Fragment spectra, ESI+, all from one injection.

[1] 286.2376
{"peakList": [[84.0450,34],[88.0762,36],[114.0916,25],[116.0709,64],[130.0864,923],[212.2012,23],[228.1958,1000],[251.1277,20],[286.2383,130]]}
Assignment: Ion C16H32NO3+, likely [M+H]+ of C16H31NO3; structure open. Estimated probability 0.74. It comes off at 390 s.
Peak formulas, by exact mass: 286.2383 C16H32NO3+ (precursor); 228.1958 C13H26NO2+; 130.0864 C6H12NO2+; 116.0709 C5H10NO2+

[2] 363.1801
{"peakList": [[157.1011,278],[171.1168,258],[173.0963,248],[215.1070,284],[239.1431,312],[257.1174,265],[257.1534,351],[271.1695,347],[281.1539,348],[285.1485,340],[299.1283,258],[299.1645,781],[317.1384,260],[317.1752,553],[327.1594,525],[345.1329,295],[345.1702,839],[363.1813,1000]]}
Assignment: Ion formula C20H27O6+; adduct and structure open. Estimated probability 1.00. It comes off at 391 s.
Peak formulas, by exact mass: 363.1813 C20H27O6+ (precursor); 345.1702 C20H25O5+; 327.1594 C20H23O4+; 317.1752 C19H25O4+; 317.1384 C18H21O5+; 299.1645 C19H23O3+; 299.1283 C18H19O4+; 285.1485 C18H21O3+; 281.1539 C19H21O2+; 271.1695 C18H23O2+; 257.1174 C16H17O3+; 239.1431 C17H19O+; 215.1070 C14H15O2+; 173.0963 C12H13O+; 171.1168 C13H15+; 157.1011 C12H13+

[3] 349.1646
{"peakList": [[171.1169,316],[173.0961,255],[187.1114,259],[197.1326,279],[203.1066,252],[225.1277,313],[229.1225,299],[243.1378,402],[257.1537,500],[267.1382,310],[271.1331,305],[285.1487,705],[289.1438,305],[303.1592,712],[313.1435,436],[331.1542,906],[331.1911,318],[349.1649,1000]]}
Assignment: Ion formula C19H25O6+; adduct and structure open. Estimated probability 1.00. It comes off at 393 s.
Peak formulas, by exact mass: 349.1649 C19H25O6+ (precursor); 331.1542 C19H23O5+; 313.1435 C19H21O4+; 303.1592 C18H23O4+; 289.1438 C17H21O4+; 285.1487 C18H21O3+; 271.1331 C17H19O3+; 267.1382 C18H19O2+; 257.1537 C17H21O2+; 229.1225 C15H17O2+; 225.1277 C16H17O+; 203.1066 C13H15O2+; 197.1326 C15H17+; 187.1114 C13H15O+; 173.0961 C12H13O+; 171.1169 C13H15+

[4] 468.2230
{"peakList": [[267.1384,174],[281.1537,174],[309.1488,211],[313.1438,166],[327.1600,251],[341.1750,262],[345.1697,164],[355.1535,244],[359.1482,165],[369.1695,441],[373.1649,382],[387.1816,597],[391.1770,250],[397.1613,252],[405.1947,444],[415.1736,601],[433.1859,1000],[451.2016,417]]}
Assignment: Ion C23H34NO9+, likely [M+NH4]+ of C23H30O9; structure open. Estimated probability 0.93. It comes off at 393 s.
Peak formulas, by exact mass: 433.1859 C23H29O8+; 391.1770 C21H27O7+; 387.1816 C22H27O6+; 373.1649 C21H25O6+; 345.1697 C20H25O5+; 341.1750 C21H25O4+; 327.1600 C20H23O4+; 309.1488 C20H21O3+

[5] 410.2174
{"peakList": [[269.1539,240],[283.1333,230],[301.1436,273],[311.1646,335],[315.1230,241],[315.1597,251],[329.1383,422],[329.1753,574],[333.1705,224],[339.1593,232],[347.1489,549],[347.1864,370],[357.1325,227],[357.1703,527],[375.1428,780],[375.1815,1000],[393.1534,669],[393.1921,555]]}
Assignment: Ion C21H32NO7+, likely [M+NH4]+ of C21H28O7; structure open. Estimated probability 0.98. It comes off at 394 s.
Peak formulas, by exact mass: 393.1921 C21H29O7+; 375.1815 C21H27O6+; 357.1703 C21H25O5+; 347.1864 C20H27O5+; 347.1489 C19H23O6+; 339.1593 C21H23O4+; 333.1705 C19H25O5+; 329.1753 C20H25O4+; 329.1383 C19H21O5+; 315.1597 C19H23O4+; 315.1230 C18H19O5+; 311.1646 C20H23O3+; 301.1436 C18H21O4+; 283.1333 C18H19O3+; 269.1539 C18H21O2+

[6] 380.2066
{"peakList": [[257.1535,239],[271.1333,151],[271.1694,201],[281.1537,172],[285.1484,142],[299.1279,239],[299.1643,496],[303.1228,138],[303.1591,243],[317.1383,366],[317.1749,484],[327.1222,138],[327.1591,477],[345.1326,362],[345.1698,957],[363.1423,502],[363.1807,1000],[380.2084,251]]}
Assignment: Ion C20H30NO6+, likely [M+NH4]+ of C20H26O6; structure open. Estimated probability 0.97. It comes off at 395 s.
Peak formulas, by exact mass: 380.2084 C20H30NO6+ (precursor); 363.1807 C20H27O6+; 345.1698 C20H25O5+; 327.1591 C20H23O4+; 317.1749 C19H25O4+; 303.1591 C18H23O4+; 303.1228 C17H19O5+; 299.1643 C19H23O3+; 299.1279 C18H19O4+; 281.1537 C19H21O2+; 271.1694 C18H23O2+; 271.1333 C17H19O3+; 257.1535 C17H21O2+

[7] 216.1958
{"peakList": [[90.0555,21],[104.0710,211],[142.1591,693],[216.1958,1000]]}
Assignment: Ion C12H26NO2+, likely [M+H]+ of C12H25NO2; structure open. Likely class: Carboxylic acids and derivatives. Estimated probability 0.99. It comes off at 395 s.
Peak formulas, by exact mass: 216.1958 C12H26NO2+ (precursor); 142.1591 C9H20N+; 104.0710 C4H10NO2+

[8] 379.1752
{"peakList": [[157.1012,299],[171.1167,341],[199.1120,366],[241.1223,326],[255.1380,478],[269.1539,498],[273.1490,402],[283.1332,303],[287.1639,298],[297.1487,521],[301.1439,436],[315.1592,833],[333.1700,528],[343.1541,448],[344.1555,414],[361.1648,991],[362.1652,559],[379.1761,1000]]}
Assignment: Ion C20H27O7+, likely [M+H]+ of C20H26O7; structure open. Estimated probability 0.92. It comes off at 396 s.
Peak formulas, by exact mass: 379.1761 C20H27O7+ (precursor); 361.1648 C20H25O6+; 343.1541 C20H23O5+; 333.1700 C19H25O5+; 315.1592 C19H23O4+; 301.1439 C18H21O4+; 297.1487 C19H21O3+; 283.1332 C18H19O3+; 273.1490 C17H21O3+; 269.1539 C18H21O2+; 255.1380 C17H19O2+; 241.1223 C16H17O2+; 199.1120 C14H15O+; 171.1167 C13H15+; 157.1012 C12H13+

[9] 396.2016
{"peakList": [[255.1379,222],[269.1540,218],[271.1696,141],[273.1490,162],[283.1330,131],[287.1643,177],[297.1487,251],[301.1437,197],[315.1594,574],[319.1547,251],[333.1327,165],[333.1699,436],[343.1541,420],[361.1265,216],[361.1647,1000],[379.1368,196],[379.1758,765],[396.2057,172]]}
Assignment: Ion C20H30NO7+, likely [M+NH4]+ of C20H26O7; structure open. Estimated probability 0.99. It comes off at 397 s.
Peak formulas, by exact mass: 396.2057 C20H30NO7+ (precursor); 379.1758 C20H27O7+; 361.1647 C20H25O6+; 343.1541 C20H23O5+; 333.1699 C19H25O5+; 319.1547 C18H23O5+; 315.1594 C19H23O4+; 301.1437 C18H21O4+; 297.1487 C19H21O3+; 287.1643 C18H23O3+; 283.1330 C18H19O3+; 273.1490 C17H21O3+; 271.1696 C18H23O2+; 269.1540 C18H21O2+; 255.1379 C17H19O2+

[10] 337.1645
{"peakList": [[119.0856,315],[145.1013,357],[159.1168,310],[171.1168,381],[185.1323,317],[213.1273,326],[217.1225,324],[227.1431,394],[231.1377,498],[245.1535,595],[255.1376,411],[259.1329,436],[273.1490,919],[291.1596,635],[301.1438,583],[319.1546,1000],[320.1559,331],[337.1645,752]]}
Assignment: Ion formula C18H25O6+; adduct and structure open. Estimated probability 1.00. It comes off at 398 s.
Peak formulas, by exact mass: 337.1645 C18H25O6+ (precursor); 319.1546 C18H23O5+; 301.1438 C18H21O4+; 291.1596 C17H23O4+; 273.1490 C17H21O3+; 259.1329 C16H19O3+; 245.1535 C16H21O2+; 227.1431 C16H19O+; 217.1225 C14H17O2+; 213.1273 C15H17O+; 185.1323 C14H17+; 171.1168 C13H15+; 159.1168 C12H15+; 145.1013 C11H13+; 119.0856 C9H11+

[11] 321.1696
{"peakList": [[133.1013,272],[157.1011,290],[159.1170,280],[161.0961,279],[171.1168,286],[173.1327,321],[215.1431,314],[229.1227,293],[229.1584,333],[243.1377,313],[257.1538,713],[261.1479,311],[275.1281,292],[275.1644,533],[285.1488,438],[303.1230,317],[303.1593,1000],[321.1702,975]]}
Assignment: Ion C18H25O5+, likely [M+H]+ of C18H24O5; structure open. Estimated probability 0.89. It comes off at 399 s.
Peak formulas, by exact mass: 321.1702 C18H25O5+ (precursor); 303.1593 C18H23O4+; 285.1488 C18H21O3+; 275.1644 C17H23O3+; 275.1281 C16H19O4+; 257.1538 C17H21O2+; 229.1227 C15H17O2+; 215.1431 C15H19O+; 173.1327 C13H17+; 171.1168 C13H15+; 161.0961 C11H13O+; 159.1170 C12H15+; 157.1011 C12H13+; 133.1013 C10H13+

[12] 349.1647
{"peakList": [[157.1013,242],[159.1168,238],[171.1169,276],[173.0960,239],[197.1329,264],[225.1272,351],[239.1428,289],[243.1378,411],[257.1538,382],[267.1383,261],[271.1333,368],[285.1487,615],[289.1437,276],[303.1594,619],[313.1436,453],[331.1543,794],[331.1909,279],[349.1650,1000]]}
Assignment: Ion formula C19H25O6+; adduct and structure open. Estimated probability 1.00. It comes off at 399 s.
Peak formulas, by exact mass: 349.1650 C19H25O6+ (precursor); 331.1543 C19H23O5+; 313.1436 C19H21O4+; 303.1594 C18H23O4+; 289.1437 C17H21O4+; 285.1487 C18H21O3+; 271.1333 C17H19O3+; 267.1383 C18H19O2+; 257.1538 C17H21O2+; 243.1378 C16H19O2+; 225.1272 C16H17O+; 197.1329 C15H17+; 173.0960 C12H13O+; 171.1169 C13H15+; 159.1168 C12H15+; 157.1013 C12H13+

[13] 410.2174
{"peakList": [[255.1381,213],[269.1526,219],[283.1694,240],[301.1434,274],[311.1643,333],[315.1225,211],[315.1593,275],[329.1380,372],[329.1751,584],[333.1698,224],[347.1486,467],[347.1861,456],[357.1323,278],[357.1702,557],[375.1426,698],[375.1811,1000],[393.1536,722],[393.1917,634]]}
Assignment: Ion C21H32NO7+, likely [M+NH4]+ of C21H28O7; structure open. Estimated probability 0.96. It comes off at 399 s.
Peak formulas, by exact mass: 393.1917 C21H29O7+; 375.1811 C21H27O6+; 357.1702 C21H25O5+; 347.1861 C20H27O5+; 333.1698 C19H25O5+; 329.1751 C20H25O4+; 315.1593 C19H23O4+; 311.1643 C20H23O3+; 283.1694 C19H23O2+

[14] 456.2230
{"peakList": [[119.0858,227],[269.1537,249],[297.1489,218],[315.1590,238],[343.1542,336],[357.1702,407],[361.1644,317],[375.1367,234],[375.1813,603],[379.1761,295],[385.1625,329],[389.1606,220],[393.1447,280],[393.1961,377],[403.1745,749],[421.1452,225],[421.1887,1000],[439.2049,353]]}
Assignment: Ion C22H34NO9+, likely [M+NH4]+ of C22H30O9; structure open. Estimated probability 0.95. It comes off at 400 s.
Peak formulas, by exact mass: 421.1887 C22H29O8+; 389.1606 C21H25O7+; 379.1761 C20H27O7+; 375.1813 C21H27O6+; 357.1702 C21H25O5+; 343.1542 C20H23O5+; 297.1489 C19H21O3+; 119.0858 C9H11+

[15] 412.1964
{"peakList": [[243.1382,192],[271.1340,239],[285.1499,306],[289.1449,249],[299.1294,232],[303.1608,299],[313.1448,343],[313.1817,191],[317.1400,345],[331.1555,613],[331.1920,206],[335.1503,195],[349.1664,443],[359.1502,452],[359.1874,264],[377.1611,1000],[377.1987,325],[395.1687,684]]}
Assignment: Ion C20H30NO8+, likely [M+NH4]+ of C20H26O8; structure open. Estimated probability 0.98. It comes off at 400 s.
Peak formulas, by exact mass: 377.1611 C20H25O7+; 359.1502 C20H23O6+; 349.1664 C19H25O6+; 335.1503 C18H23O6+; 331.1555 C19H23O5+; 317.1400 C18H21O5+; 313.1448 C19H21O4+; 303.1608 C18H23O4+; 299.1294 C18H19O4+; 289.1449 C17H21O4+; 285.1499 C18H21O3+; 271.1340 C17H19O3+; 243.1382 C16H19O2+

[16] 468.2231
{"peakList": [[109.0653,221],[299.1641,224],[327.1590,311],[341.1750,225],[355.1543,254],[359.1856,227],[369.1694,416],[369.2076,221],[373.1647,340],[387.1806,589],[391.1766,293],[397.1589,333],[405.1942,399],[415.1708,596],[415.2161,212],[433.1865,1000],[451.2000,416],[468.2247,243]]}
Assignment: Ion C23H34NO9+, likely [M+NH4]+ of C23H30O9; structure open. Estimated probability 0.93. It comes off at 401 s.
Peak formulas, by exact mass: 468.2247 C23H34NO9+ (precursor); 433.1865 C23H29O8+; 391.1766 C21H27O7+; 387.1806 C22H27O6+; 373.1647 C21H25O6+; 359.1856 C21H27O5+; 355.1543 C21H23O5+; 341.1750 C21H25O4+; 299.1641 C19H23O3+; 109.0653 C7H9O+

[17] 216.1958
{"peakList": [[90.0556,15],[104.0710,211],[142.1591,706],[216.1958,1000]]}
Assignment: Ion C12H26NO2+, likely [M+H]+ of C12H25NO2; structure open. Estimated probability 0.99. It comes off at 401 s.
Peak formulas, by exact mass: 216.1958 C12H26NO2+ (precursor); 142.1591 C9H20N+; 104.0710 C4H10NO2+

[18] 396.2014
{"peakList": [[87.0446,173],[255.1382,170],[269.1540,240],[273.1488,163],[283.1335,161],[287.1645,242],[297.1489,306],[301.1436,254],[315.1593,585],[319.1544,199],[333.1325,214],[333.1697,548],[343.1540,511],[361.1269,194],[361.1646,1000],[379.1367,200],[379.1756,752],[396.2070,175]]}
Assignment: Ion formula C20H30NO7+; adduct and structure open. Estimated probability 1.00. It comes off at 403 s.
Peak formulas, by exact mass: 396.2070 C20H30NO7+ (precursor); 379.1756 C20H27O7+; 361.1646 C20H25O6+; 343.1540 C20H23O5+; 333.1697 C19H25O5+; 319.1544 C18H23O5+; 315.1593 C19H23O4+; 301.1436 C18H21O4+; 297.1489 C19H21O3+; 287.1645 C18H23O3+; 283.1335 C18H19O3+; 273.1488 C17H21O3+; 269.1540 C18H21O2+; 255.1382 C17H19O2+; 87.0446 C4H7O2+

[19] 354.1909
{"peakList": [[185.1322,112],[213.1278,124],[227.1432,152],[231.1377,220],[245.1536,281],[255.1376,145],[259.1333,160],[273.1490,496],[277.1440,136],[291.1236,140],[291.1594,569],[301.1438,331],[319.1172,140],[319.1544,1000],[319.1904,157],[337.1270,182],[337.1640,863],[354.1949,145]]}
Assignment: Ion C18H28NO6+, likely [M+NH4]+ of C18H24O6; structure open. Estimated probability 0.99. It comes off at 404 s.
Peak formulas, by exact mass: 354.1949 C18H28NO6+ (precursor); 319.1544 C18H23O5+; 301.1438 C18H21O4+; 291.1594 C17H23O4+; 291.1236 C16H19O5+; 277.1440 C16H21O4+; 273.1490 C17H21O3+; 259.1333 C16H19O3+; 245.1536 C16H21O2+; 227.1432 C16H19O+; 213.1278 C15H17O+; 185.1322 C14H17+

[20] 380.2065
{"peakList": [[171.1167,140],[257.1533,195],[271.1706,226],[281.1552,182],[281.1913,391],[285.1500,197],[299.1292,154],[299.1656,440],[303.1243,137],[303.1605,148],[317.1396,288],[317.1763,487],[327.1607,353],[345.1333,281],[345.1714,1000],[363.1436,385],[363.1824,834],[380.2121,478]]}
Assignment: Ion C20H30NO6+, likely [M+NH4]+ of C20H26O6; structure open. Estimated probability 0.96. It comes off at 405 s.
Peak formulas, by exact mass: 380.2121 C20H30NO6+ (precursor); 363.1824 C20H27O6+; 345.1714 C20H25O5+; 327.1607 C20H23O4+; 317.1763 C19H25O4+; 317.1396 C18H21O5+; 303.1605 C18H23O4+; 303.1243 C17H19O5+; 299.1656 C19H23O3+; 299.1292 C18H19O4+; 285.1500 C18H21O3+; 281.1552 C19H21O2+; 271.1706 C18H23O2+; 171.1167 C13H15+

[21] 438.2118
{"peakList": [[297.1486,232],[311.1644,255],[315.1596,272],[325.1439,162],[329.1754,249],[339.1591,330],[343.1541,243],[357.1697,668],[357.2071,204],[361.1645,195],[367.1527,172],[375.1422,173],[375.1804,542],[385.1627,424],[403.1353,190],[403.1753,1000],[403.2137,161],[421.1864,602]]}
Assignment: Ion C22H32NO8+, likely [M+NH4]+ of C22H28O8; structure open. Estimated probability 0.97. It comes off at 405 s.
Peak formulas, by exact mass: 421.1864 C22H29O8+; 403.1753 C22H27O7+; 375.1804 C21H27O6+; 361.1645 C20H25O6+; 357.1697 C21H25O5+; 343.1541 C20H23O5+; 339.1591 C21H23O4+; 329.1754 C20H25O4+; 325.1439 C20H21O4+; 315.1596 C19H23O4+; 311.1644 C20H23O3+; 297.1486 C19H21O3+

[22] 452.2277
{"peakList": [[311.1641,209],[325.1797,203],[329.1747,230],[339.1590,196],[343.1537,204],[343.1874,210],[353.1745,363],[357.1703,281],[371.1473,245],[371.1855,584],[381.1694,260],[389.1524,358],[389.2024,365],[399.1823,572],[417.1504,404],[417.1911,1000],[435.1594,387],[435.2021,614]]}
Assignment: Ion C23H34NO8+, likely [M+NH4]+ of C23H30O8; structure open. Estimated probability 0.95. It comes off at 405 s.
Peak formulas, by exact mass: 435.2021 C23H31O8+; 417.1911 C23H29O7+; 399.1823 C23H27O6+; 371.1855 C22H27O5+; 357.1703 C21H25O5+; 329.1747 C20H25O4+

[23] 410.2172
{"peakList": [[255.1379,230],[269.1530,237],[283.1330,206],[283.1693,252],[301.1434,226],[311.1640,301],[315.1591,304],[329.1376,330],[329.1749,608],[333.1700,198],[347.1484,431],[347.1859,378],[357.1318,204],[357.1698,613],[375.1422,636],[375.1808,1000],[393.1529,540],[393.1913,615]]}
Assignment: Ion C21H32NO7+, likely [M+NH4]+ of C21H28O7; structure open. Estimated probability 0.96. It comes off at 406 s.
Peak formulas, by exact mass: 393.1913 C21H29O7+; 375.1808 C21H27O6+; 357.1698 C21H25O5+; 347.1859 C20H27O5+; 333.1700 C19H25O5+; 329.1749 C20H25O4+; 315.1591 C19H23O4+; 283.1693 C19H23O2+; 283.1330 C18H19O3+

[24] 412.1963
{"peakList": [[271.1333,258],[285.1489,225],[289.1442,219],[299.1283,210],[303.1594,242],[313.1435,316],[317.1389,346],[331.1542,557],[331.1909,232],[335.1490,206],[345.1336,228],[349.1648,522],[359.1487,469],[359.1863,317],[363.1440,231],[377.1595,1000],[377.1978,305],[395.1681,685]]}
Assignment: Ion C20H30NO8+, likely [M+NH4]+ of C20H26O8; structure open. Estimated probability 0.97. It comes off at 406 s.
Peak formulas, by exact mass: 377.1595 C20H25O7+; 363.1440 C19H23O7+; 349.1648 C19H25O6+; 345.1336 C19H21O6+; 335.1490 C18H23O6+; 331.1542 C19H23O5+; 317.1389 C18H21O5+; 313.1435 C19H21O4+; 303.1594 C18H23O4+; 299.1283 C18H19O4+; 289.1442 C17H21O4+; 285.1489 C18H21O3+; 271.1333 C17H19O3+

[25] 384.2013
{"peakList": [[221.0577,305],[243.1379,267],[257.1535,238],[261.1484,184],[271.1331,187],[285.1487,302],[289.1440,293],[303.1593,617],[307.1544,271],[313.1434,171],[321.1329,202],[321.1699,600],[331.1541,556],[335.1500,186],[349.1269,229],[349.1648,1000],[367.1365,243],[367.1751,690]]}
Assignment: Ion C19H30NO7+, likely [M+NH4]+ of C19H26O7; structure open. Estimated probability 0.97. It comes off at 407 s.
Peak formulas, by exact mass: 367.1751 C19H27O7+; 349.1648 C19H25O6+; 335.1500 C18H23O6+; 331.1541 C19H23O5+; 321.1699 C18H25O5+; 313.1434 C19H21O4+; 307.1544 C17H23O5+; 303.1593 C18H23O4+; 289.1440 C17H21O4+; 285.1487 C18H21O3+; 271.1331 C17H19O3+; 257.1535 C17H21O2+; 243.1379 C16H19O2+

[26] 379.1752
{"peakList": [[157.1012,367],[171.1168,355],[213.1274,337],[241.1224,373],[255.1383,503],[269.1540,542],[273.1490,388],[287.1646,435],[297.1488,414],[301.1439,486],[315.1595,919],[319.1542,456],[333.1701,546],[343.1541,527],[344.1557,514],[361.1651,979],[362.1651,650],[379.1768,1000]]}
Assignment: Ion C20H27O7+, likely [M+H]+ of C20H26O7; structure open. Estimated probability 0.93. It comes off at 408 s.
Peak formulas, by exact mass: 379.1768 C20H27O7+ (precursor); 361.1651 C20H25O6+; 343.1541 C20H23O5+; 333.1701 C19H25O5+; 319.1542 C18H23O5+; 315.1595 C19H23O4+; 301.1439 C18H21O4+; 297.1488 C19H21O3+; 287.1646 C18H23O3+; 273.1490 C17H21O3+; 269.1540 C18H21O2+; 255.1383 C17H19O2+; 241.1224 C16H17O2+; 213.1274 C15H17O+; 171.1168 C13H15+; 157.1012 C12H13+

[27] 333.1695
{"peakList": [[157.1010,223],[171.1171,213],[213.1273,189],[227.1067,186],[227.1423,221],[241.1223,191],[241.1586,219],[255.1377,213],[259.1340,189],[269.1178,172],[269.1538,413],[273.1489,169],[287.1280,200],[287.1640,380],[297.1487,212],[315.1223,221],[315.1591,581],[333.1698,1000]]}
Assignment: Ion formula C19H25O5+; adduct and structure open. Estimated probability 1.00. It comes off at 409 s.
Peak formulas, by exact mass: 333.1698 C19H25O5+ (precursor); 315.1591 C19H23O4+; 297.1487 C19H21O3+; 287.1280 C17H19O4+; 273.1489 C17H21O3+; 269.1538 C18H21O2+; 269.1178 C17H17O3+; 259.1340 C16H19O3+; 241.1586 C17H21O+; 241.1223 C16H17O2+; 227.1067 C15H15O2+; 213.1273 C15H17O+; 171.1171 C13H15+; 157.1010 C12H13+

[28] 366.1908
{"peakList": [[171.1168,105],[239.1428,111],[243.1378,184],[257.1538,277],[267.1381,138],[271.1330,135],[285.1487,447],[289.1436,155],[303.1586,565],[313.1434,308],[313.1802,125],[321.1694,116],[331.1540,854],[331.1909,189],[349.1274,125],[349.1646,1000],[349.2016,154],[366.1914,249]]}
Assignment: Ion C19H28NO6+, likely [M+NH4]+ of C19H24O6; structure open. Estimated probability 0.99. It comes off at 411 s.
Peak formulas, by exact mass: 366.1914 C19H28NO6+ (precursor); 349.1646 C19H25O6+; 331.1540 C19H23O5+; 313.1434 C19H21O4+; 289.1436 C17H21O4+; 285.1487 C18H21O3+; 271.1330 C17H19O3+; 267.1381 C18H19O2+; 257.1538 C17H21O2+; 243.1378 C16H19O2+; 171.1168 C13H15+

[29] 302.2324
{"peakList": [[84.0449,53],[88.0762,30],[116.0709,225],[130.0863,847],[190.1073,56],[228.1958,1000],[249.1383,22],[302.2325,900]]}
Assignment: Ion formula C16H32NO4+; adduct and structure open. Estimated probability 1.00. It comes off at 412 s.
Peak formulas, by exact mass: 302.2325 C16H32NO4+ (precursor); 228.1958 C13H26NO2+; 190.1073 C8H16NO4+; 130.0863 C6H12NO2+; 116.0709 C5H10NO2+; 84.0449 C4H6NO+

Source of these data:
Source given for the study: environmental samples
Instrument: Q Exactive
Study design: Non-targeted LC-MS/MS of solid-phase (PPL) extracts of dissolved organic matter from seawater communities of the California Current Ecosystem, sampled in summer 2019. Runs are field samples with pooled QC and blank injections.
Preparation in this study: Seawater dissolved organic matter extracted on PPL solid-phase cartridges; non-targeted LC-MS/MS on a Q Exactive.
Extract: PPL solid-phase extraction
Setting: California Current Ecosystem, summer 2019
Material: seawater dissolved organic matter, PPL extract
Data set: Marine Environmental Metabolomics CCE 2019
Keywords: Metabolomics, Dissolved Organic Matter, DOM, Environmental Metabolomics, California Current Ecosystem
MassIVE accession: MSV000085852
